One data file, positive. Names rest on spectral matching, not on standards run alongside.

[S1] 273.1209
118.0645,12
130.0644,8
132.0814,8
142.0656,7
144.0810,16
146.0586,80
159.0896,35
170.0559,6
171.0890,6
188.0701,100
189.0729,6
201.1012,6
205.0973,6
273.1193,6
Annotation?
Level 2: C15H16N2O3 | [M+H]+ | CC=CC(=O)NC(Cc1c[nH]c2ccccc12)C(=O)O. tR 2.0 min.
Fragment ions: 273.1193 = C15H17N2O3+ precursor; 205.0973 = C11H13N2O2+ (C4H4O lost); 201.1012 = C12H13N2O+ (C3H4O2 lost); 188.0701 = C11H10NO2+ (C4H7NO lost); 171.0890 = C11H11N2+; 159.0896 = C10H11N2+ tryptophan immonium; 146.0586 = C9H8NO+; 144.0810 = C10H10N+; 142.0656 = C10H8N+; 132.0814 = C9H10N+; 130.0644 = C9H8N+ indolylmethyl (quinolinium); 118.0645 = C8H8N+

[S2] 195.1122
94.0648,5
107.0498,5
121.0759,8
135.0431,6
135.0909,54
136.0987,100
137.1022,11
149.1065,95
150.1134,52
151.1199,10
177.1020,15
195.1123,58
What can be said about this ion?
Ion C10H15N2O2+, likely [M+H]+ of C10H14N2O2; structure open. Likely class: Diazines. Confidence 0.99. tR 2.5 min.
Fragment ions: 195.1123 = C10H15N2O2+ precursor; 177.1020 = C10H13N2O+ (H2O lost); 149.1065 = C9H13N2+ (CH2O2 lost); 135.0909 = C8H11N2+ (C2H4O2 lost); 135.0431 = C8H7O2+ (C2H8N2 lost); 121.0759 = C7H9N2+ (C3H6O2 lost); 107.0498 = C7H7O+ (C3H8N2O lost); 94.0648 = C6H8N+

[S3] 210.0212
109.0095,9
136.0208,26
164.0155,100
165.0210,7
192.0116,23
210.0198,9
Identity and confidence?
Ion C9H8NO3S+, likely [M+H]+ of C9H7NO3S; structure open. Confidence 0.99. tR 2.7 min.
Fragment ions: 210.0198 = C9H8NO3S+ precursor; 192.0116 = C9H6NO2S+ (H2O lost); 164.0155 = C8H6NOS+ (CH2O2 lost); 136.0208 = C7H6NS+ (C2H2O3 lost); 109.0095 = C6H5S+
Chance of each structure for C9H7NO3S [M+H]+: 2-(2-oxo-1,3-benzothiazol-3-yl)acetic acid, O=C(O)Cn1c(=O)sc2ccccc21 0.17; 2-(2-thiophen-2-yl-1,3-oxazol-4-yl)acetic acid, O=C(O)Cc1coc(-c2cccs2)n1 0.09; not listed 0.74

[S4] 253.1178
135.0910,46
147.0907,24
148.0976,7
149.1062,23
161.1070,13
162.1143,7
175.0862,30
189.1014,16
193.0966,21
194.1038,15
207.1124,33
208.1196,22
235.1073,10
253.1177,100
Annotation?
Composition C12H17N2O4+; not identified further. Confidence 0.99. tR 2.9 min.
Fragment ions: 253.1177 = C12H17N2O4+ precursor; 235.1073 = C12H15N2O3+ (H2O lost); 207.1124 = C11H15N2O2+ (CH2O2 lost); 193.0966 = C10H13N2O2+ (C2H4O2 lost); 189.1014 = C11H13N2O+ (CH2O2 + H2O lost); 175.0862 = C10H11N2O+ (C2H6O3 lost); 161.1070 = C10H13N2+ (C2H4O4 lost); 149.1062 = C9H13N2+; 148.0976 = C6H14NO3+; 147.0907 = C9H11N2+; 135.0910 = C8H11N2+

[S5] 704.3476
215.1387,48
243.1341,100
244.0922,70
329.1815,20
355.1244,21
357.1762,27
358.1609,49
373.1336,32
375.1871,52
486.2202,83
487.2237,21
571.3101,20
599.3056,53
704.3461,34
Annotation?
Ion C29H50N7O13+, likely [M+H]+ of C29H49N7O13; structure open. Confidence 0.97. tR 3.0 min.
Fragment ions: 704.3461 = C29H50N7O13+ precursor; 215.1387 = C10H19N2O3+

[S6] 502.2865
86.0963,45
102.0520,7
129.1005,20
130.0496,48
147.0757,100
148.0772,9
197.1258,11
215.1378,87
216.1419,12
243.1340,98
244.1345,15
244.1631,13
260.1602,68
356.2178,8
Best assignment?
Composition C22H40N5O8+; not identified further. Confidence 0.99. tR 3.1 min.
Fragment ions: 356.2178 = C17H30N3O5+; 260.1602 = C11H22N3O4+; 244.1631 = C11H22N3O3+; 243.1340 = C11H19N2O4+; 215.1378 = C10H19N2O3+; 147.0757 = C5H11N2O3+; 130.0496 = C5H8NO3+; 86.0963 = C5H12N+

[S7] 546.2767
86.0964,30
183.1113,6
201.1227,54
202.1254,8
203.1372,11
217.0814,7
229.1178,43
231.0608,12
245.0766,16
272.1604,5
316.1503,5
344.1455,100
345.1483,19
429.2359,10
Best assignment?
Ion C23H40N5O10+, likely [M+H]+ of C23H39N5O10; structure open. Confidence 0.99. tR 3.1 min.
Fragment ions: 344.1455 = C14H22N3O7+; 316.1503 = C13H22N3O6+; 245.0766 = C9H13N2O6+; 231.0608 = C8H11N2O6+; 229.1178 = C10H17N2O4+; 217.0814 = C8H13N2O5+; 203.1372 = C9H19N2O3+; 201.1227 = C9H17N2O3+; 183.1113 = C9H15N2O2+; 86.0964 = C5H12N+

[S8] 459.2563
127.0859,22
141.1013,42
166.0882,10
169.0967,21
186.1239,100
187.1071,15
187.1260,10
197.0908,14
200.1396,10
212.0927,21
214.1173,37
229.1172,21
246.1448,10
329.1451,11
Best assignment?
Ion C19H35N6O7+, likely [M+H]+ of C19H34N6O7; structure open. Confidence 0.92. tR 3.1 min.
Fragment ions: 246.1448 = C10H20N3O4+; 214.1173 = C9H16N3O3+; 197.0908 = C9H13N2O3+; 187.1071 = C8H15N2O3+; 169.0967 = C8H13N2O2+; 141.1013 = C7H13N2O+; 127.0859 = C6H11N2O+
Chance of each structure for C19H34N6O7 [M+H]+: CC(C)CC(NC(=O)C(CC(N)=O)NC(=O)C(NC(=O)C(N)CC(N)=O)C(C)C)C(=O)O (in silico) 0.07; CCC(C)C(NC(=O)C(CC(N)=O)NC(=O)C(NC(=O)C(N)CC(N)=O)C(C)C)C(=O)O (in silico) 0.05; not listed 0.88

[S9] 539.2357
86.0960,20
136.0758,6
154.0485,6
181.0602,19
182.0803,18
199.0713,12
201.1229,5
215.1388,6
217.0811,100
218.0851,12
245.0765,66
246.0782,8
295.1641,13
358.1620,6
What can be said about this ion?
Ion C24H35N4O10+, likely [M+H]+ of C24H34N4O10; structure open. Confidence 0.97. tR 3.2 min.
Fragment ions: 295.1641 = C15H23N2O4+; 245.0765 = C9H13N2O6+; 217.0811 = C8H13N2O5+; 215.1388 = C10H19N2O3+; 201.1229 = C9H17N2O3+; 199.0713 = C8H11N2O4+; 182.0803 = C9H12NO3+; 181.0602 = C8H9N2O3+; 154.0485 = C7H8NO3+; 136.0758 = C8H10NO+; 86.0960 = C5H12N+
Chance of each structure for C24H34N4O10 [M+H]+: CCC(C)C(NC(=O)C(CCC(=O)O)NC(=O)C(N)CC(=O)O)C(=O)NC(Cc1ccc(O)cc1)C(=O)O (in silico) 0.08; CC(C)CC(NC(=O)C(CCC(=O)O)NC(=O)C(N)CC(=O)O)C(=O)NC(Cc1ccc(O)cc1)C(=O)O (in silico) 0.06; not listed 0.86

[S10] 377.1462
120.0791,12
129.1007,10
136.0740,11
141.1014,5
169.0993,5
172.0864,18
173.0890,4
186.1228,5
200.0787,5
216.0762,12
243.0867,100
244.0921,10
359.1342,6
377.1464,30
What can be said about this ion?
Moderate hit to Riboflavin, Cc1cc2nc3c(O)nc(=O)nc-3n(CC(O)C(O)C(O)CO)c2cc1C; C17H20N4O6 as [M+H]+. The formula is firmer than the structure. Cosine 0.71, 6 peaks. tR 3.2 min.
Fragment ions: 377.1464 = C17H21N4O6+ precursor; 359.1342 = C17H19N4O5+ (H2O lost); 172.0864 = C10H10N3+

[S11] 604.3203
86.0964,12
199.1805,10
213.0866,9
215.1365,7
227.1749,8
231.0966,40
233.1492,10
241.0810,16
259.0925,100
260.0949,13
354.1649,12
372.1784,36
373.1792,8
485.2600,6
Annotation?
Ion C26H46N5O11+, likely [M+H]+ of C26H45N5O11; structure open. Confidence 0.97. tR 3.4 min.
Fragment ions: 485.2600 = C22H37N4O8+; 372.1784 = C16H26N3O7+; 354.1649 = C16H24N3O6+; 241.0810 = C10H13N2O5+; 233.1492 = C10H21N2O4+; 231.0966 = C9H15N2O5+; 227.1749 = C12H23N2O2+; 213.0866 = C9H13N2O4+; 199.1805 = C11H23N2O+; 86.0964 = C5H12N+

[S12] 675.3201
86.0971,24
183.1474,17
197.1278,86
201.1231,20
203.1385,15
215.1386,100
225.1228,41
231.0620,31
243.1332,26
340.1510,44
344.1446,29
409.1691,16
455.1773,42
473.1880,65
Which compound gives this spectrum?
Ion C28H47N6O13+, likely [M+H]+ of C28H46N6O13; structure open. Confidence 0.98. tR 3.4 min.
Fragment ions: 473.1880 = C19H29N4O10+; 225.1228 = C11H17N2O3+; 215.1386 = C10H19N2O3+; 203.1385 = C9H19N2O3+; 201.1231 = C9H17N2O3+; 197.1278 = C10H17N2O2+; 183.1474 = C10H19N2O+; 86.0971 = C5H12N+

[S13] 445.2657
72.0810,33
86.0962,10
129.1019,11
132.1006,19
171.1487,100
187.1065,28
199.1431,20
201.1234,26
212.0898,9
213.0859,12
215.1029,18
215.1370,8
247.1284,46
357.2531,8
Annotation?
Ion C20H37N4O7+, likely [M+H]+ of C20H36N4O7; structure open. Confidence 0.98. tR 3.4 min.
Fragment ions: 247.1284 = C10H19N2O5+; 215.1370 = C10H19N2O3+; 215.1029 = C9H15N2O4+; 213.0859 = C9H13N2O4+; 212.0898 = C10H14NO4+; 201.1234 = C9H17N2O3+; 199.1431 = C10H19N2O2+; 187.1065 = C8H15N2O3+; 171.1487 = C9H19N2O+; 132.1006 = C6H14NO2+; 129.1019 = C6H13N2O+; 86.0962 = C5H12N+; 72.0810 = C4H10N+
Chance of each structure for C20H36N4O7 [M+H]+: CC(C)CC(NC(=O)C(CC(=O)O)NC(=O)C(NC(=O)C(N)C(C)C)C(C)C)C(=O)O (in silico) 0.16; CCC(C)C(NC(=O)C(CC(=O)O)NC(=O)C(NC(=O)C(N)C(C)C)C(C)C)C(=O)O (in silico) 0.05; not listed 0.79

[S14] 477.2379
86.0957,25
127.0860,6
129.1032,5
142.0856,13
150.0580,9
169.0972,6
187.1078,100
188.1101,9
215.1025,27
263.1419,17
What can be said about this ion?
Ion C20H37N4O7S+, likely [M+H]+ of C20H36N4O7S; structure open. Confidence 0.93. tR 3.4 min.
Fragment ions: 215.1025 = C9H15N2O4+; 187.1078 = C8H15N2O3+; 169.0972 = C8H13N2O2+; 150.0580 = C5H12NO2S+; 142.0856 = C7H12NO2+; 129.1032 = C6H13N2O+; 127.0860 = C6H11N2O+; 86.0957 = C5H12N+
Chance of each structure for C20H36N4O7S [M+H]+: CSCCC(NC(=O)C(CC(C)C)NC(=O)C(NC(=O)C(N)CC(=O)O)C(C)C)C(=O)O (in silico) 0.06; CCC(C)C(NC(=O)C(NC(=O)C(N)CC(=O)O)C(C)C)C(=O)NC(CCSC)C(=O)O (in silico) 0.04; not listed 0.90

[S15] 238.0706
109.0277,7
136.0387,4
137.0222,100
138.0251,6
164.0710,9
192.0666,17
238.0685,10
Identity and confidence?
Ion C11H12NO5+, likely [M+H]+ of C11H11NO5; structure open. Confidence 0.98. tR 3.4 min.
Fragment ions: 238.0685 = C11H12NO5+ precursor; 192.0666 = C10H10NO3+ (CH2O2 lost); 164.0710 = C9H10NO2+ (C2H2O3 lost); 137.0222 = C7H5O3+; 136.0387 = C7H6NO2+; 109.0277 = C6H5O2+
Chance of each structure for C11H11NO5 [M+H]+: CC1OC(c2cccc(O)c2O)=NC1C(=O)O 0.19; not listed 0.81

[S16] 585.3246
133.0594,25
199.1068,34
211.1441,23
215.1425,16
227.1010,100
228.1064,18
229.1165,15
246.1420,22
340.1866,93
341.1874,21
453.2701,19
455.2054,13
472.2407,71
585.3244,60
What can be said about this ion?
Ion C26H45N6O9+, likely [M+H]+ of C26H44N6O9; structure open. Confidence 0.98. tR 3.4 min.
Fragment ions: 585.3244 = C26H45N6O9+ precursor; 453.2701 = C22H37N4O6+; 340.1866 = C16H26N3O5+; 215.1425 = C15H19O+; 211.1441 = C11H19N2O2+; 199.1068 = C9H15N2O3+; 133.0594 = C4H9N2O3+
Chance of each structure for C26H44N6O9 [M+H]+: CCC(C)C(N)C(=O)N1CCCC1C(=O)NC(CCC(=O)O)C(=O)NC(C(=O)NC(CC(N)=O)C(=O)O)C(C)CC (in silico) 0.11; CCC(C)C(N)C(=O)N1CCCC1C(=O)NC(CCC(=O)O)C(=O)NC(CC(C)C)C(=O)NC(CC(N)=O)C(=O)O (in silico) 0.04; not listed 0.85

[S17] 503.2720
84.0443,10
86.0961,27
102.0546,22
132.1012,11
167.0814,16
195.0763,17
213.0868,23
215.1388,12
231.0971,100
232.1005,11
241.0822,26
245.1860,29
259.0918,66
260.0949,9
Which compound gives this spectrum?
Ion C22H39N4O9+, likely [M+H]+ of C22H38N4O9; structure open. Confidence 0.99. tR 3.6 min.
Fragment ions: 259.0918 = C10H15N2O6+; 245.1860 = C12H25N2O3+; 231.0971 = C9H15N2O5+; 215.1388 = C10H19N2O3+; 213.0868 = C9H13N2O4+; 195.0763 = C9H11N2O3+; 167.0814 = C8H11N2O2+; 132.1012 = C6H14NO2+; 102.0546 = C4H8NO2+; 86.0961 = C5H12N+; 84.0443 = C4H6NO+

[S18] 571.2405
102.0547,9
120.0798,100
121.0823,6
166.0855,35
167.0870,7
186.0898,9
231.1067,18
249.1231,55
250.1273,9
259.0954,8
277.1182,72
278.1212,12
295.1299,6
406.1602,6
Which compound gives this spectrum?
Ion C28H35N4O9+, likely [M+H]+ of C28H34N4O9; structure open. Confidence 0.97. tR 3.7 min.
Fragment ions: 249.1231 = C13H17N2O3+; 231.1067 = C8H15N4O4+; 186.0898 = C12H12NO+; 166.0855 = C9H12NO2+; 120.0798 = C8H10N+; 102.0547 = C4H8NO2+
Chance of each structure for C28H34N4O9 [M+H]+: NC(Cc1ccccc1)C(=O)NC(CCC(=O)O)C(=O)NC(CCC(=O)O)C(=O)NC(Cc1ccccc1)C(=O)O (in silico) 0.15; not listed 0.85

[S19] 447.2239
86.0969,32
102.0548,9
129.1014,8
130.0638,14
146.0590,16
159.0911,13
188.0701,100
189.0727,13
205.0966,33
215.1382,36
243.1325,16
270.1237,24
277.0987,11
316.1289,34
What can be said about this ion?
Ion C22H31N4O6+, likely [M+H]+ of C22H30N4O6; structure open. Confidence 0.99. tR 3.8 min.
Fragment ions: 243.1325 = C11H19N2O4+; 215.1382 = C10H19N2O3+; 205.0966 = C11H13N2O2+; 188.0701 = C11H10NO2+; 159.0911 = C10H11N2+; 146.0590 = C9H8NO+; 130.0638 = C9H8N+; 129.1014 = C6H13N2O+; 102.0548 = C4H8NO2+; 86.0969 = C5H12N+
Chance of each structure for C22H30N4O6 [M+H]+: CC(C)CC(N)C(=O)NC(CCC(=O)O)C(=O)NC(Cc1c[nH]c2ccccc12)C(=O)O 0.46; Neogen, CCC(C)C(N)C(=O)NC(CCC(=O)O)C(=O)NC(Cc1c[nH]c2ccccc12)C(=O)O 0.15; not listed 0.39

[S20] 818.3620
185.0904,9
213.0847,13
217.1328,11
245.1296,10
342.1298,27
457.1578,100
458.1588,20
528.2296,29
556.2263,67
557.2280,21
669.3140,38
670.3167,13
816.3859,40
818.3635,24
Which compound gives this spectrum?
Not annotated. tR 3.8 min.

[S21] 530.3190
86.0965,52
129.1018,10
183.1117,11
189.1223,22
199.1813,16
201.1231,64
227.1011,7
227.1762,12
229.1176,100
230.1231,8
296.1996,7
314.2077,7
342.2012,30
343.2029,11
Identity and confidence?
Ion C24H44N5O8+, likely [M+H]+ of C24H43N5O8; structure open. Likely class: Polypeptides. Confidence 0.94. tR 3.9 min.
Fragment ions: 314.2077 = C15H28N3O4+; 229.1176 = C10H17N2O4+; 227.1011 = C10H15N2O4+; 201.1231 = C9H17N2O3+; 199.1813 = C11H23N2O+; 189.1223 = C8H17N2O3+; 183.1117 = C9H15N2O2+; 129.1018 = C6H13N2O+; 86.0965 = C5H12N+

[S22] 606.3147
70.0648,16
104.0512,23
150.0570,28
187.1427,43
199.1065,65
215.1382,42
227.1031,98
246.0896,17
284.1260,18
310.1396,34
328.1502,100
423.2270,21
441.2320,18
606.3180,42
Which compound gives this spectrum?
Ion C29H44N5O9+, likely [M+H]+ of C29H43N5O9; structure open. Likely class: Polypeptides. Confidence 0.95. tR 4.0 min.
Fragment ions: 284.1260 = C17H18NO3+; 215.1382 = C10H19N2O3+; 199.1065 = C9H15N2O3+; 187.1427 = C9H19N2O2+; 70.0648 = C4H8N+
Chance of each structure for C29H43N5O9 [M+H]+: CCC(C)C(NC(=O)C(NC(=O)C(CCC(=O)O)NC(=O)C1CCCN1)C(C)O)C(=O)NC(Cc1ccccc1)C(=O)O (in silico) 0.11; CC(C)CC(NC(=O)C(NC(=O)C(CCC(=O)O)NC(=O)C1CCCN1)C(C)O)C(=O)NC(Cc1ccccc1)C(=O)O (in silico) 0.05; not listed 0.84

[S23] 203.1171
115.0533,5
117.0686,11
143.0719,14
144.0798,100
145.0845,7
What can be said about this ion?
[M+H]+, C12H14N2O, CC(=O)NCCc1c[nH]c2ccccc12, N-Acetyltryptamine [level 2] A positional isomer or stereoisomer could give the same spectrum. tR 4.0 min.
Fragment ions: 144.0798 = C10H10N+ (C2H5NO lost); 117.0686 = C9H9+ (C3H6N2O lost); 115.0533 = C9H7+ (C3H8N2O lost)

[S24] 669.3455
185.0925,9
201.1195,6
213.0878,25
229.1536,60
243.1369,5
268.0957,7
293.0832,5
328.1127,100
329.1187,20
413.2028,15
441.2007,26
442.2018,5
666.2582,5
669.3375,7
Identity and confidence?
Ion C30H49N6O11+, likely [M+H]+ of C30H48N6O11; structure open. Confidence 0.93. tR 4.0 min.
Fragment ions: 669.3375 = C30H49N6O11+ precursor; 268.0957 = C16H14NO3+; 243.1369 = C16H19O2+; 229.1536 = C11H21N2O3+; 185.0925 = C8H13N2O3+

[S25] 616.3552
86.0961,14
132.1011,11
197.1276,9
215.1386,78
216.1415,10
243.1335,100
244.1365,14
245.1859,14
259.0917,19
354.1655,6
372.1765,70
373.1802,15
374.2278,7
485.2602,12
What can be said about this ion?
Ion C28H50N5O10+, likely [M+H]+ of C28H49N5O10; structure open. Confidence 0.93. tR 4.1 min.
Fragment ions: 372.1765 = C16H26N3O7+; 354.1655 = C16H24N3O6+; 259.0917 = C10H15N2O6+; 245.1859 = C12H25N2O3+; 243.1335 = C11H19N2O4+; 215.1386 = C10H19N2O3+; 197.1276 = C10H17N2O2+; 132.1011 = C6H14NO2+; 86.0961 = C5H12N+

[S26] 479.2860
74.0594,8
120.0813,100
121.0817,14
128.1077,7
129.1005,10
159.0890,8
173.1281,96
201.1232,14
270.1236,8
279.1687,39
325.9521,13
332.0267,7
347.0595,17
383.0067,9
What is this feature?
Ion C24H39N4O6+, likely [M+H]+ of C24H38N4O6; structure open. Likely class: Polypeptides. Confidence 0.96. tR 4.1 min.
Fragment ions: 279.1687 = C15H23N2O3+; 201.1232 = C9H17N2O3+; 173.1281 = C8H17N2O2+; 129.1005 = C6H13N2O+; 128.1077 = C7H14NO+; 120.0813 = C8H10N+; 74.0594 = C3H8NO+

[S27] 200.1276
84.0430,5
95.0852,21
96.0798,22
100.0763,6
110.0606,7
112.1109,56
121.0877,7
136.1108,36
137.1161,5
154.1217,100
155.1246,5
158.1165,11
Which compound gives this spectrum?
Ion C10H18NO3+, likely [M+H]+ of C10H17NO3; structure open. Likely class: Carboxylic acids and derivatives. Confidence 0.73. tR 4.1 min.
Fragment ions: 158.1165 = C8H16NO2+ (C2H2O lost); 154.1217 = C9H16NO+ (CH2O2 lost); 136.1108 = C9H14N+ (CH2O2 + H2O lost); 112.1109 = C7H14N+ (C3H4O3 lost); 110.0606 = C6H8NO+ (C4H10O2 lost); 100.0763 = C5H10NO+; 96.0798 = C6H10N+; 95.0852 = C7H11+; 84.0430 = C4H6NO+
Chance of each structure for C10H17NO3 [M+H]+: 3-methyl-2-[[(Z)-4-oxopent-2-en-2-yl]amino]butanoic acid, CC(=O)C=C(C)NC(C(=O)O)C(C)C 0.45; not listed 0.55

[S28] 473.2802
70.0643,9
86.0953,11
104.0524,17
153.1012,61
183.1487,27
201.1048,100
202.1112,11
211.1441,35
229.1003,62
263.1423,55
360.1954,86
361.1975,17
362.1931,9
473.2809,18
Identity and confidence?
Ion C22H41N4O5S+, likely [M+H]+ of C22H40N4O5S; structure open. Confidence 0.99. tR 4.1 min.
Fragment ions: 473.2809 = C22H41N4O5S+ precursor; 211.1441 = C11H19N2O2+; 201.1048 = C9H17N2OS+; 183.1487 = C10H19N2O+; 153.1012 = C8H13N2O+; 104.0524 = C4H10NS+; 86.0953 = C5H12N+; 70.0643 = C4H8N+
Chance of each structure for C22H40N4O5S [M+H]+: CCC(C)C(N)C(=O)N1CCCC1C(=O)NC(CCSC)C(=O)NC(CC(C)C)C(=O)O (in silico) 0.04; CCC(C)C(N)C(=O)N1CCCC1C(=O)NC(CCSC)C(=O)NC(C(=O)O)C(C)CC (in silico) 0.04; CCC(C)C(NC(=O)C(CCSC)NC(=O)C1CCCN1C(=O)C(N)CC(C)C)C(=O)O (in silico) 0.03; not listed 0.89

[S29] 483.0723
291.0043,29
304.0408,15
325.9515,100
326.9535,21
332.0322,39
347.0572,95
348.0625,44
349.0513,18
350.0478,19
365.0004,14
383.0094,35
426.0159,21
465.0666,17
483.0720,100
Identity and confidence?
Unknown. tR 4.2 min.

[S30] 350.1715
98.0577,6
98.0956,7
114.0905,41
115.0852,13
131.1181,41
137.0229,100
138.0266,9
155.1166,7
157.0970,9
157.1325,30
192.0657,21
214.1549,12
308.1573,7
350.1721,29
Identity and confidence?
Ion C17H24N3O5+, likely [M+H]+ of C17H23N3O5; structure open. Likely class: Carboxylic acids and derivatives. Confidence 0.91. tR 4.3 min.
Fragment ions: 350.1721 = C17H24N3O5+ precursor; 308.1573 = C15H22N3O4+ (C2H2O lost); 214.1549 = C10H20N3O2+; 192.0657 = C10H10NO3+; 157.1325 = C8H17N2O+; 157.0970 = C7H13N2O2+; 155.1166 = C8H15N2O+; 137.0229 = C7H5O3+; 131.1181 = C6H15N2O+; 115.0852 = C5H11N2O+; 114.0905 = C6H12NO+; 98.0956 = C6H12N+
Chance of each structure for C17H23N3O5 [M+H]+: CC(=O)NCCCCNC(=O)C1N=C(c2cccc(O)c2O)OC1C (in silico) 0.18; not listed 0.82

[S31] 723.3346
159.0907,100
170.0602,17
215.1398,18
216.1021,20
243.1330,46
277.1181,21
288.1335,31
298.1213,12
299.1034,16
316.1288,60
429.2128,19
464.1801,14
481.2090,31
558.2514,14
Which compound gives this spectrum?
Ion C36H47N6O10+, likely [M+H]+ of C36H46N6O10; structure open. Confidence 0.99. tR 4.5 min.
Fragment ions: 288.1335 = C15H18N3O3+; 216.1021 = C13H14NO2+; 170.0602 = C11H8NO+; 159.0907 = C10H11N2+
Chance of each structure for C36H46N6O10 [M+H]+: CCC(C)C(N)C(=O)NC(CCC(=O)O)C(=O)NC(Cc1c[nH]c2ccccc12)C(=O)NC(CCC(=O)O)C(=O)NC(Cc1ccccc1)C(=O)O 0.45; CC(C)CC(N)C(=O)NC(CCC(=O)O)C(=O)NC(Cc1c[nH]c2ccccc12)C(=O)NC(CCC(=O)O)C(=O)NC(Cc1ccccc1)C(=O)O (in silico) 0.03; not listed 0.52

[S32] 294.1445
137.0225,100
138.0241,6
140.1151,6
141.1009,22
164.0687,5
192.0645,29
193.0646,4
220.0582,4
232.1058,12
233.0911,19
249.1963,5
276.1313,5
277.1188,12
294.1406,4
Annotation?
Level 4: C14H19N3O4 | [M+H]+. tR 4.5 min.
Fragment ions: 294.1406 = C14H20N3O4+ precursor; 277.1188 = C14H17N2O4+ (NH3 lost); 276.1313 = C14H18N3O3+ (H2O lost); 233.0911 = C12H13N2O3+ (C2H7NO lost); 232.1058 = C12H14N3O2+ (C2H6O2 lost); 220.0582 = C11H10NO4+ (C3H10N2 lost); 192.0645 = C10H10NO3+; 164.0687 = C9H10NO2+; 141.1009 = C7H13N2O+; 137.0225 = C7H5O3+

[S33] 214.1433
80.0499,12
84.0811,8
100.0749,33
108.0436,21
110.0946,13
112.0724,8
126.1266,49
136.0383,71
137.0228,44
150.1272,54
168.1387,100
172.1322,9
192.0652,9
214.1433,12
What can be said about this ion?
Ion C11H20NO3+, likely [M+H]+ of C11H19NO3; structure open. Confidence 0.92. tR 4.6 min.
Fragment ions: 214.1433 = C11H20NO3+ precursor; 172.1322 = C9H18NO2+ (C2H2O lost); 168.1387 = C10H18NO+ (CH2O2 lost); 150.1272 = C10H16N+ (CH2O2 + H2O lost); 126.1266 = C8H16N+ (C3H4O3 lost); 110.0946 = C7H12N+; 108.0436 = C6H6NO+; 100.0749 = C5H10NO+; 84.0811 = C5H10N+; 80.0499 = C5H6N+
Chance of each structure for C11H19NO3 [M+H]+: 4-methyl-2-[[(Z)-4-oxopent-2-en-2-yl]amino]pentanoic acid, CC(=O)C=C(C)NC(CC(C)C)C(=O)O 0.15; CCC(C)C(NC(C)=CC(C)=O)C(=O)O (in silico) 0.09; not listed 0.76

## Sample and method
Source given for the study: food metagenome
Instrument: maXis
Sample metadata: extract: ethanol-water (19:1); method: C18 RP-UHPLC, positive ESI, maXis Impact; material: ground meat; strain: Empire brand, raised without antibiotics
Project: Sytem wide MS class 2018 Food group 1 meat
Tags: meat, food, GFOP
